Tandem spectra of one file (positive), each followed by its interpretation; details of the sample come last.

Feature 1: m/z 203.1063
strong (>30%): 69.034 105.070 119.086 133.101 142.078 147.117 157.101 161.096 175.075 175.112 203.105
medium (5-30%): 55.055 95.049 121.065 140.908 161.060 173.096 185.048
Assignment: The ion is C13H15O2+. Elutes at 1.6 min.
Peak formulas, by exact mass: 55.055: C4H7+; 69.034: C4H5O+; 95.049: C6H7O+; 105.070: C8H9+ (C5H6O2 lost); 119.086: C9H11+ (C4H4O2 lost); 121.065: C8H9O+ (C5H6O lost); 133.101: C10H13+ (C3H2O2 lost); 142.078: C11H10+•; 147.117: C11H15+ (C2O2 lost); 157.101: C12H13+ (CH2O2 lost); 161.060: C10H9O2+ (C3H6 lost); 161.096: C11H13O+ (C2H2O lost); 173.096: C12H13O+ (CH2O lost); 175.075: C11H11O2+ (C2H4 lost); 175.112: C12H15O+ (CO lost); 203.105: C13H15O2+ (precursor)

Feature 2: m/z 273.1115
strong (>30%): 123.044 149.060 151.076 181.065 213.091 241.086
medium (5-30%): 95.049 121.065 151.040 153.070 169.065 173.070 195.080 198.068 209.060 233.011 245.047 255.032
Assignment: Ion C16H17O4+, likely [M+H]+ of C16H16O4; structure open. Class: Stilbenes. Elutes at 1.9 min.
Structure candidates for C16H16O4 [M+H]+, most likely first: 3,3'-dimethoxystilbene-4,4'-diol, COc1cc(C=Cc2ccc(O)c(OC)c2)ccc1O, p=30%; COc1ccc(C=Cc2ccc(OC)c(O)c2)cc1O, p=7%; COc1cc(C=Cc2cccc(OC)c2O)ccc1O, p=6%; other, p=57%
Peak formulas, by exact mass: 95.049: C6H7O+; 121.065: C8H9O+; 123.044: C7H7O2+; 149.060: C9H9O2+; 151.040: C8H7O3+; 151.076: C9H11O2+; 153.070: C12H9+; 169.065: C12H9O+; 181.065: C13H9O+ (C3H8O3 lost); 195.080: C14H11O+ (C2H6O3 lost); 209.060: C14H9O2+ (C2H8O2 lost); 213.091: C14H13O2+ (C2H4O2 lost); 241.086: C15H13O3+ (CH4O lost)

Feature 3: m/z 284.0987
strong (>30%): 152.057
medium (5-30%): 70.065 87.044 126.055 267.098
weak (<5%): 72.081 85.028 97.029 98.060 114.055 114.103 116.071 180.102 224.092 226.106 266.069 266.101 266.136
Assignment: Ion C10H14N5O5+, likely [M+H]+ of C10H13N5O5; structure open. Elutes at 0.4 min.
Structure candidates for C10H13N5O5 [M+H]+, most likely first: Crotonoside, Nc1nc(O)nc2c1ncn2C1OC(CO)C(O)C1O, p=10%; Guanosine, Nc1nc2c(ncn2C2OC(CO)C(O)C2O)c(=O)[nH]1, p=5%; other, p=85%
Peak formulas, by exact mass: 70.065: C4H8N+; 87.044: C4H7O2+; 126.055: C6H8NO2+; 152.057: C5H6N5O+; 267.098: C10H13N5O4+•

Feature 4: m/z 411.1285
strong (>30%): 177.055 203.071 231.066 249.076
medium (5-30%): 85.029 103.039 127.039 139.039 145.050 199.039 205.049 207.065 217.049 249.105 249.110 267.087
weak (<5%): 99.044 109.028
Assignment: Tentative composition C19H23O10+. Elutes at 2.1 min.
Peak formulas, by exact mass: 85.029: C4H5O2+; 99.044: C5H7O2+; 103.039: C4H7O3+; 109.028: C6H5O2+; 127.039: C6H7O3+; 139.039: C7H7O3+; 145.050: C6H9O4+; 177.055: C10H9O3+; 199.039: C12H7O3+; 203.071: C12H11O3+; 205.049: C11H9O4+; 207.065: C11H11O4+; 217.049: C12H9O4+; 231.066: C13H11O4+; 249.076: C13H13O5+; 267.087: C13H15O6+

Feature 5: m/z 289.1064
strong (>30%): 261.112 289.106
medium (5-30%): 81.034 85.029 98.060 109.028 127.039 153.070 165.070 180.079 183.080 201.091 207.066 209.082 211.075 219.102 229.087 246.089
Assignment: Tentative composition C16H17O5+. Elutes at 2.4 min.
Peak formulas, by exact mass: 81.034: C5H5O+; 85.029: C4H5O2+; 109.028: C6H5O2+; 127.039: C6H7O3+; 153.070: C12H9+; 165.070: C13H9+; 180.079: C10H12O3+•; 183.080: C13H11O+; 201.091: C13H13O2+ (C3H4O3 lost); 207.066: C11H11O4+ (C5H6O lost); 209.082: C11H13O4+ (C5H4O lost); 211.075: C14H11O2+ (C2H6O3 lost); 219.102: C13H15O3+ (C3H2O2 lost); 246.089: C14H14O4+•; 261.112: C15H17O4+ (CO lost); 289.106: C16H17O5+ (precursor)

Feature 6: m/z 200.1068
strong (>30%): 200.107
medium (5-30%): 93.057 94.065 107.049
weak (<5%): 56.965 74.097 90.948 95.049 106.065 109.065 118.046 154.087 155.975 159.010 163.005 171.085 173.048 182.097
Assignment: Ion C13H14NO+, likely [M+H]+ of C13H13NO; structure open. Elutes at 0.9 min.
Peak formulas, by exact mass: 93.057: C6H7N+•; 94.065: C6H8N+; 95.049: C6H7O+; 106.065: C7H8N+ (C6H6O lost); 107.049: C7H7O+ (C6H7N lost); 109.065: C7H9O+ (C6H5N lost); 182.097: C13H12N+ (H2O lost); 200.107: C13H14NO+ (precursor)

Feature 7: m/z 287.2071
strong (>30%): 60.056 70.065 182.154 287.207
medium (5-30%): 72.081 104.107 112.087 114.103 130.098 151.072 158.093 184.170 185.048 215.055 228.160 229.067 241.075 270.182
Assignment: Ion C13H27N4O3+, likely [M+H]+ of C13H26N4O3; structure open. Class: Carboxylic acids and derivatives. Elutes at 1.2 min.
Peak formulas, by exact mass: 70.065: C4H8N+; 72.081: C4H10N+; 104.107: C5H14NO+; 112.087: C5H10N3+; 114.103: C5H12N3+; 130.098: C5H12N3O+; 158.093: C6H12N3O2+; 182.154: C11H20NO+; 184.170: C11H22NO+; 228.160: C12H22NO3+ (CH5N3 lost); 270.182: C13H24N3O3+ (NH3 lost); 287.207: C13H27N4O3+ (precursor)

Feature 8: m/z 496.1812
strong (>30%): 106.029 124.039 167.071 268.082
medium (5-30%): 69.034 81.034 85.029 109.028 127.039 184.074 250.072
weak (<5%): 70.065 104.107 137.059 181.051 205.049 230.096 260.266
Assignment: The ion is C23H30NO11+. Elutes at 2.3 min.
Peak formulas, by exact mass: 69.034: C4H5O+; 81.034: C5H5O+; 85.029: C4H5O2+; 104.107: C5H14NO+; 106.029: C6H4NO+; 109.028: C6H5O2+; 124.039: C6H6NO2+; 127.039: C6H7O3+; 167.071: C9H11O3+; 184.074: C9H12O4+•; 230.096: C17H12N+; 250.072: C12H12NO5+; 268.082: C12H14NO6+

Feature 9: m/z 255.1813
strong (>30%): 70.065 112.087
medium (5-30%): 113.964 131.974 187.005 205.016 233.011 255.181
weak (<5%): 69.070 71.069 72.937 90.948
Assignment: The ion is C12H23N4O2+. This ion alone may not settle the call. Elutes at 2.0 min.
Peak formulas, by exact mass: 70.065: C4H8N+; 112.087: C5H10N3+; 255.181: C12H23N4O2+ (precursor)

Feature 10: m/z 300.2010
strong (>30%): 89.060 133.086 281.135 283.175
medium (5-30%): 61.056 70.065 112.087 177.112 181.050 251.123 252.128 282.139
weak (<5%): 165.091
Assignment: The ion is C12H30NO7+. Class: Organooxygen compounds. Elutes at 1.6 min.
Peak formulas, by exact mass: 89.060: C4H9O2+; 133.086: C6H13O3+; 165.091: C10H13O2+; 283.175: C12H27O7+ (NH3 lost)

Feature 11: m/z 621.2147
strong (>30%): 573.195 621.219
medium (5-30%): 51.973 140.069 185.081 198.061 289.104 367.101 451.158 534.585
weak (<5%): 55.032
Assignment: The ion is C28H38NaO14+. Elutes at 2.2 min.
Peak formulas, by exact mass: 185.081: C9H13O4+; 289.104: C14H18NaO5+; 451.158: C20H28NaO10+; 573.195: C27H34NaO12+ (CH4O2 lost); 621.219: C28H38NaO14+ (precursor)

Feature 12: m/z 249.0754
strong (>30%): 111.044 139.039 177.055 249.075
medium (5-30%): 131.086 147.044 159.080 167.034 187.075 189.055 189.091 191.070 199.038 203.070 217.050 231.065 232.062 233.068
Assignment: The ion is C13H13O5+. Elutes at 2.1 min.
Peak formulas, by exact mass: 111.044: C6H7O2+; 131.086: C10H11+; 139.039: C7H7O3+; 147.044: C9H7O2+; 159.080: C11H11O+ (C2H2O4 lost); 167.034: C8H7O4+ (C5H6O lost); 177.055: C10H9O3+ (C3H4O2 lost); 187.075: C12H11O2+ (CH2O3 lost); 189.055: C11H9O3+ (C2H4O2 lost); 191.070: C11H11O3+ (C2H2O2 lost); 199.038: C12H7O3+ (CH6O2 lost); 203.070: C12H11O3+ (CH2O2 lost); 217.050: C12H9O4+ (CH4O lost); 231.065: C13H11O4+ (H2O lost); 249.075: C13H13O5+ (precursor)

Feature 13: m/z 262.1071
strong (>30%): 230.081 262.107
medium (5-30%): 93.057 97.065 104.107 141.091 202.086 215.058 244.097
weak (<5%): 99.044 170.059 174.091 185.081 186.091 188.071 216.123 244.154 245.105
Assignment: Ion C14H16NO4+, likely [M+H]+ of C14H15NO4; structure open. Elutes at 0.4 min.
Peak formulas, by exact mass: 93.057: C6H7N+•; 97.065: C6H9O+; 99.044: C5H7O2+; 141.091: C8H13O2+; 170.059: C11H8NO+ (C3H8O3 lost); 174.091: C11H12NO+ (C3H4O3 lost); 185.081: C9H13O4+ (C5H3N lost); 186.091: C12H12NO+ (C2H4O3 lost); 188.071: C11H10NO2+ (C3H6O2 lost); 202.086: C12H12NO2+ (C2H4O2 lost); 215.058: C12H9NO3+•; 230.081: C13H12NO3+ (CH4O lost); 244.097: C14H14NO3+ (H2O lost); 262.107: C14H16NO4+ (precursor)

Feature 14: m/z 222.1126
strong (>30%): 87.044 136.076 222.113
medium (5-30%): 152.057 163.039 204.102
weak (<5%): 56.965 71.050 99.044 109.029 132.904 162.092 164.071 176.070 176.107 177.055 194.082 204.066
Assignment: The ion is C12H16NO3+. Elutes at 0.4 min.
Peak formulas, by exact mass: 71.050: C4H7O+; 87.044: C4H7O2+; 99.044: C5H7O2+; 136.076: C8H10NO+ (C4H6O2 lost); 163.039: C9H7O3+ (C3H9N lost); 176.107: C11H14NO+ (CH2O2 lost); 177.055: C10H9O3+ (C2H7N lost); 204.102: C12H14NO2+ (H2O lost); 222.113: C12H16NO3+ (precursor)

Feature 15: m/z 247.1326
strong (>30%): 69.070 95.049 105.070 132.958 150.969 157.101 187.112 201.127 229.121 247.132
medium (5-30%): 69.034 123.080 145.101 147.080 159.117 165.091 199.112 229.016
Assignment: The ion is C15H19O3+. Elutes at 1.5 min.
Peak formulas, by exact mass: 69.034: C4H5O+; 69.070: C5H9+; 95.049: C6H7O+; 105.070: C8H9+; 123.080: C8H11O+; 145.101: C11H13+; 147.080: C10H11O+; 157.101: C12H13+ (C3H6O3 lost); 159.117: C12H15+ (C3H4O3 lost); 165.091: C10H13O2+ (C5H6O lost); 187.112: C13H15O+ (C2H4O2 lost); 199.112: C14H15O+ (CH4O2 lost); 201.127: C14H17O+ (CH2O2 lost); 229.121: C15H17O2+ (H2O lost); 247.132: C15H19O3+ (precursor)

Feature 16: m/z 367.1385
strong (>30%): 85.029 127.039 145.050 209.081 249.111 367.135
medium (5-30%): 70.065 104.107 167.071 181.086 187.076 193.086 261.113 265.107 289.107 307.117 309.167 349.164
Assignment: Formula only (level 4): C18H22O8, [M+H]+. Elutes at 2.4 min.
Peak formulas, by exact mass: 85.029: C4H5O2+; 127.039: C6H7O3+; 145.050: C6H9O4+; 167.071: C9H11O3+; 181.086: C10H13O3+; 187.076: C12H11O2+; 193.086: C11H13O3+; 209.081: C11H13O4+; 249.111: C14H17O4+; 261.113: C15H17O4+; 265.107: C14H17O5+; 289.107: C16H17O5+ (C2H6O3 lost); 307.117: C16H19O6+ (C2H4O2 lost); 367.135: C18H23O8+ (precursor)

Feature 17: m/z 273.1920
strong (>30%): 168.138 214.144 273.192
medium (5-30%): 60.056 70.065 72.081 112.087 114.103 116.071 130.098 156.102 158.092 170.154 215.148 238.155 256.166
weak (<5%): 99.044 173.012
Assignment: Ion C12H25N4O3+, likely [M+H]+ of C12H24N4O3; structure open. Class: Carboxylic acids and derivatives. Elutes at 0.5 min.
Peak formulas, by exact mass: 70.065: C4H8N+; 72.081: C4H10N+; 99.044: C5H7O2+; 112.087: C5H10N3+; 114.103: C5H12N3+; 116.071: C5H10NO2+; 130.098: C5H12N3O+; 156.102: C8H14NO2+; 158.092: C6H12N3O2+; 168.138: C10H18NO+; 170.154: C10H20NO+; 214.144: C11H20NO3+ (CH5N3 lost); 238.155: C12H20N3O2+ (H2O + NH3 lost); 256.166: C12H22N3O3+ (NH3 lost); 273.192: C12H25N4O3+ (precursor)

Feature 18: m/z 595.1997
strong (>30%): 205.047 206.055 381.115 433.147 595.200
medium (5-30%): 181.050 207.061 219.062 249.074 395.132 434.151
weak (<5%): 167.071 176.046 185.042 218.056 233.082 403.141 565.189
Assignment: Ion C26H36NaO14+, likely [M+Na]+ of C26H36O14; structure open. Class: Lignan glycosides. Elutes at 2.4 min.
Structure candidates for C26H36O14 [M+Na]+, most likely first: COc1cc(CO)cc(OC)c1OC(CO)C(O)c1cc(OC)c(OC2OC(CO)C(O)C(O)C2O)c(OC)c1 (in silico), p=20%; other, p=80%
Peak formulas, by exact mass: 181.050: C9H9O4+; 185.042: C6H10NaO5+; 205.047: C9H10NaO4+; 206.055: C9H11NaO4+•; 219.062: C10H12NaO4+; 249.074: C11H14NaO5+; 381.115: C16H22NaO9+; 395.132: C17H24NaO9+; 433.147: C20H26NaO9+; 595.200: C26H36NaO14+ (precursor)

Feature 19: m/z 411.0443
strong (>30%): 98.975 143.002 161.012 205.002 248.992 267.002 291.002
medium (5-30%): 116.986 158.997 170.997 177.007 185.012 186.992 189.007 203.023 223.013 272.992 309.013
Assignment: Ion C10H21O13P2+; neutral C10H20O13P2, RDBE 2; structure open. Elutes at 0.3 min.
Peak formulas, by exact mass: 116.986: H7O3P2+; 143.002: C2H9O3P2+; 158.997: C2H9O4P2+; 161.012: C2H11O4P2+; 170.997: C3H9O4P2+; 177.007: C2H11O5P2+; 185.012: C4H11O4P2+; 186.992: C3H9O5P2+; 189.007: C3H11O5P2+; 203.023: C4H13O5P2+; 205.002: C3H11O6P2+; 223.013: C3H13O7P2+; 248.992: C4H11O8P2+; 267.002: C4H13O9P2+; 272.992: C6H11O8P2+; 291.002: C6H13O9P2+; 309.013: C6H15O10P2+

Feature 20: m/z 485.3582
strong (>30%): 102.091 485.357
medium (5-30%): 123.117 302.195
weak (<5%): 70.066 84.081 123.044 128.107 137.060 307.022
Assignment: Ion C26H49N2O6+, likely [M+H]+ of C26H48N2O6; structure open. Class: Piperidines. Elutes at 2.3 min.
Structure candidates for C26H48N2O6 [M+H]+, most likely first: CC1(C)CC(OC(=O)CCC(=O)OC2CC(C)(C)N(CCO)C(C)(C)C2)CC(C)(C)N1CCO, p=56%; CCON1C(C)(C)CC(OC(=O)CCC(=O)OC2CC(C)(C)N(OCC)C(C)(C)C2)CC1(C)C, p=4%; other, p=40%
Peak formulas, by exact mass: 102.091: C5H12NO+; 123.117: C9H15+; 302.195: C15H28NO5+; 485.357: C26H49N2O6+ (precursor)

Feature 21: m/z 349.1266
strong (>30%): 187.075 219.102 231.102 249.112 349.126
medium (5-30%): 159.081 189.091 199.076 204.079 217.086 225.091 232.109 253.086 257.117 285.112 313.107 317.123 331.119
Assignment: The ion is C18H21O7+. Elutes at 2.1 min.
Peak formulas, by exact mass: 159.081: C11H11O+; 187.075: C12H11O2+; 189.091: C12H13O2+; 199.076: C13H11O2+; 204.079: C12H12O3+•; 217.086: C13H13O3+; 219.102: C13H15O3+; 225.091: C15H13O2+; 231.102: C14H15O3+; 232.109: C14H16O3+•; 249.112: C14H17O4+; 253.086: C16H13O3+ (C2H8O4 lost); 257.117: C16H17O3+ (C2H4O4 lost); 285.112: C17H17O4+ (CH2O2 + H2O lost); 313.107: C18H17O5+ (2 H2O lost); 331.119: C18H19O6+ (H2O lost); 349.126: C18H21O7+ (precursor)

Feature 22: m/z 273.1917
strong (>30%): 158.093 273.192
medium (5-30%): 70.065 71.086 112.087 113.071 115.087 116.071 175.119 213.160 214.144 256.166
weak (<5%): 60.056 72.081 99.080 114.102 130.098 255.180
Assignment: Arg-C6:0, C12H24N4O3, [M+H]+, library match (level 2). SMILES O=C(CCCCC)NC(CCCN=C(N)N)C(=O)O. Elutes at 2.1 min.
Peak formulas, by exact mass: 70.065: C4H8N+; 71.086: C5H11+; 72.081: C4H10N+; 99.080: C6H11O+; 112.087: C5H10N3+; 113.071: C5H9N2O+; 114.102: C5H12N3+; 115.087: C5H11N2O+; 116.071: C5H10NO2+; 130.098: C5H12N3O+; 158.093: C6H12N3O2+; 175.119: C6H15N4O2+ (C6H10O lost); 213.160: C11H21N2O2+ (CH4N2O lost); 214.144: C11H20NO3+ (CH5N3 lost); 256.166: C12H22N3O3+ (NH3 lost); 273.192: C12H25N4O3+ (precursor)

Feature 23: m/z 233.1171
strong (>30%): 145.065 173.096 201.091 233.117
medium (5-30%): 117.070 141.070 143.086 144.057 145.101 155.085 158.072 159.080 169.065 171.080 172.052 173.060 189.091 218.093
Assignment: The ion is C14H17O3+. Elutes at 2.3 min.
Peak formulas, by exact mass: 117.070: C9H9+; 141.070: C11H9+ (C3H8O3 lost); 143.086: C11H11+ (C3H6O3 lost); 144.057: C10H8O+•; 145.065: C10H9O+ (C4H8O2 lost); 145.101: C11H13+ (C3H4O3 lost); 155.085: C12H11+ (C2H6O3 lost); 158.072: C11H10O+•; 159.080: C11H11O+ (C3H6O2 lost); 169.065: C12H9O+ (C2H8O2 lost); 171.080: C12H11O+ (C2H6O2 lost); 173.060: C11H9O2+ (C3H8O lost); 173.096: C12H13O+ (C2H4O2 lost); 189.091: C12H13O2+ (C2H4O lost); 201.091: C13H13O2+ (CH4O lost); 233.117: C14H17O3+ (precursor)

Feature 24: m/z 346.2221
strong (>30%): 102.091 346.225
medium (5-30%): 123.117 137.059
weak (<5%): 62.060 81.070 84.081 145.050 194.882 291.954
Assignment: Ion C17H32NO6+, likely [M+H]+ of C17H31NO6; structure open. Elutes at 1.1 min.
Structure candidates for C17H31NO6 [M+H]+, most likely first: CC1(C)CC(OC(=O)CCC(=O)OCCO)CC(C)(C)N1CCO (in silico), p=16%; CC1(C)CC(OCCOC(=O)CCC(=O)O)CC(C)(C)N1CCO (in silico), p=5%; other, p=79%
Peak formulas, by exact mass: 62.060: C2H8NO+; 81.070: C6H9+; 84.081: C5H10N+; 102.091: C5H12NO+; 123.117: C9H15+; 137.059: C8H9O2+; 145.050: C6H9O4+; 346.225: C17H32NO6+ (precursor)

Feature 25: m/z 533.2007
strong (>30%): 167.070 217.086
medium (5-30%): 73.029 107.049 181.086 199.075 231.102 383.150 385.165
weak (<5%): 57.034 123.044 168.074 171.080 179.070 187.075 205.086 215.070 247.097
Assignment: The ion is C27H33O11+. Elutes at 2.5 min.
Peak formulas, by exact mass: 57.034: C3H5O+; 73.029: C3H5O2+; 107.049: C7H7O+; 167.070: C9H11O3+; 171.080: C12H11O+; 179.070: C10H11O3+; 181.086: C10H13O3+; 187.075: C12H11O2+; 199.075: C13H11O2+; 217.086: C13H13O3+; 231.102: C14H15O3+; 247.097: C14H15O4+; 383.150: C22H23O6+; 385.165: C22H25O6+

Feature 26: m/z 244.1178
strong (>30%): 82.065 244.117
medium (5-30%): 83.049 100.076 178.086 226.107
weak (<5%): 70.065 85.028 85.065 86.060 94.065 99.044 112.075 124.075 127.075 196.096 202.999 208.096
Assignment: The ion is C11H18NO5+. Elutes at 0.7 min.
Peak formulas, by exact mass: 70.065: C4H8N+; 82.065: C5H8N+; 83.049: C5H7O+; 100.076: C5H10NO+; 124.075: C7H10NO+; 178.086: C10H12NO2+ (CH6O3 lost); 226.107: C11H16NO4+ (H2O lost); 244.117: C11H18NO5+ (precursor)

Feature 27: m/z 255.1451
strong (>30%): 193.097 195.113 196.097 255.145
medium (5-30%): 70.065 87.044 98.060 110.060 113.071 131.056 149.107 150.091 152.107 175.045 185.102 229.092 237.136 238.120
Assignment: Ion C11H19N4O3+, likely [M+H]+ of C11H18N4O3; structure open. Class: Carboxylic acids and derivatives. Elutes at 0.5 min.
Peak formulas, by exact mass: 70.065: C4H8N+; 87.044: C4H7O2+; 98.060: C5H8NO+; 110.060: C6H8NO+; 113.071: C5H9N2O+; 149.107: C9H13N2+; 150.091: C9H12NO+; 152.107: C9H14NO+; 193.097: C10H13N2O2+ (CH6N2O lost); 195.113: C10H15N2O2+ (CH4N2O lost); 196.097: C10H14NO3+ (CH5N3 lost); 237.136: C11H17N4O2+ (H2O lost); 255.145: C11H19N4O3+ (precursor)

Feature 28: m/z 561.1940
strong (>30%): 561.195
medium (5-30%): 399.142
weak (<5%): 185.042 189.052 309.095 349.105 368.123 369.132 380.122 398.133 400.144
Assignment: Ion C26H34NaO12+, likely [M+Na]+ of C26H34O12; structure open. Elutes at 2.5 min.
Peak formulas, by exact mass: 185.042: C6H10NaO5+; 189.052: C9H10NaO3+; 398.133: C20H23NaO7+•; 399.142: C20H24NaO7+; 561.195: C26H34NaO12+ (precursor)

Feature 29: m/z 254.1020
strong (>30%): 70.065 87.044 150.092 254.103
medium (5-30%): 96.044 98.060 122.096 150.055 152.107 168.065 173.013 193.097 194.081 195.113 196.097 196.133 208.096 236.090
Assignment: Ion C12H16NO5+, likely [M+H]+ of C12H15NO5; structure open. Elutes at 0.4 min.
Peak formulas, by exact mass: 70.065: C4H8N+; 87.044: C4H7O2+; 96.044: C5H6NO+; 98.060: C5H8NO+; 122.096: C8H12N+; 150.055: C8H8NO2+; 150.092: C9H12NO+; 152.107: C9H14NO+; 168.065: C8H10NO3+ (C4H6O2 lost); 194.081: C10H12NO3+ (C2H4O2 lost); 196.097: C10H14NO3+ (C2H2O2 lost); 208.096: C11H14NO3+ (CH2O2 lost); 254.103: C12H16NO5+ (precursor)

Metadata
MS platform: Q Exactive
Method: C18 RP-UHPLC Q Exactive positive
Run type: blank
Title: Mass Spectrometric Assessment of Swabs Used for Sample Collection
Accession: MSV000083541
